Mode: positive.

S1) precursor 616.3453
x 122.0589 h 9 id C7H8NO+
x 140.0676 h 8
x 152.0715 h 11
x 170.0784 h 6
x 188.0911 h 45 id C8H14NO4+
x 189.0926 h 6
x 206.1013 h 9 id C8H16NO5+
x 220.0356 h 14 id C7H11NO5P+
x 294.0725 h 8
x 313.2714 h 100 id C19H37O3+
x 314.2763 h 24
x 514.2891 h 12 id C26H45NO7P+ (loss of CH10O5)
x 515.2919 h 5
x 532.2982 h 16 id C26H47NO8P+ (loss of CH8O4)
ID: Ion C27H55NO12P+, likely [M+H]+ of C27H54NO12P; structure open. It comes off at 5.7 min.
Possible structures for C27H54NO12P [M+H]+ (probability): 0.41 CCCCCCCCCCCCCCCC(=O)OCC(O)COP(=O)(O)OCCNCC1(O)OCC(O)C(O)C1O | 0.13 CCCCCCCCCCCCCCCC(=O)OC(CO)COP(=O)(O)OCCNCC1(O)OCC(O)C(O)C1O | 0.46 not listed

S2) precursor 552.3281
x 104.1061 h 23 id C5H14NO+
x 184.0733 h 100
x 185.0731 h 6
x 256.0968 h 6 id C15H14NO3+
x 258.1079 h 4 id C8H21NO6P+
x 312.1192 h 6 id C11H23NO7P+
x 464.2393 h 9 id C21H39NO8P+ (loss of C5H12O)
x 518.2856 h 5 id C25H45NO8P+ (loss of CH6O)
x 536.2360 h 4
ID: Ion C26H51NO9P+, likely [M+H]+ of C26H50NO9P; structure open. Likely class: Glycerophospholipids. It comes off at 5.1 min.

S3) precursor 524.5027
x 184.0675 h 5
x 238.2332 h 6
x 238.2509 h 6 id C16H32N+
x 239.2571 h 4
x 250.2519 h 100 id C17H32N+
x 251.2619 h 11
x 264.2670 h 6 id C18H34N+
x 268.2619 h 14 id C17H34NO+
x 269.2726 h 4
x 298.3342 h 5
x 522.5953 h 57
ID: Ion C33H66NO3+, likely [M+H]+ of C33H65NO3; structure open. Likely class: Sphingolipids. It comes off at 9.2 min.

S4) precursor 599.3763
x 141.0166 h 23 id C6H5O4+
x 145.1004 h 15 id C11H13+
x 159.1157 h 10 id C12H15+
x 213.1611 h 13 id C16H21+
x 215.1765 h 13
x 253.1931 h 30 id C19H25+
x 255.2111 h 15 id C19H27+
x 351.3075 h 42
x 352.2959 h 15
x 369.3121 h 100 id C26H41O+
x 370.3173 h 45
x 387.2802 h 12
x 387.3279 h 40
x 546.3517 h 9
ID: Ion C32H55O10+, likely [M+H]+ of C32H54O10; structure open. Likely class: Steroids and steroid derivatives. It comes off at 5.0 min.

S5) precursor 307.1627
x 108.0421 h 27
x 122.0595 h 100 id C7H8NO+ (loss of C9H15NO3)
x 136.0747 h 30 id C8H10NO+ (loss of C8H13NO3)
x 138.0887 h 51
x 140.1053 h 39 id C8H14NO+ (loss of C8H9NO3)
x 150.0560 h 64
x 160.0754 h 23 id C10H10NO+ (loss of C6H13NO3)
x 164.0687 h 37 id C9H10NO2+ (loss of C7H13NO2)
x 202.1195 h 32
x 216.1064 h 16
x 216.1345 h 24
x 230.1167 h 56 id C14H16NO2+ (loss of C2H7NO2)
x 244.1325 h 40 id C15H18NO2+ (loss of CH5NO2)
x 272.1217 h 26
ID: Composition C16H23N2O4+; not identified further. It comes off at 3.7 min.

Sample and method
Source given for the study: animalia
Acquired on: maXis
Preparation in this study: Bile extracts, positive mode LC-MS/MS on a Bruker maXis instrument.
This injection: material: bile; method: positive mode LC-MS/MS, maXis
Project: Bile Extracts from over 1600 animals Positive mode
Keywords: Bile Acids, Animals, Bile Salts
Accession: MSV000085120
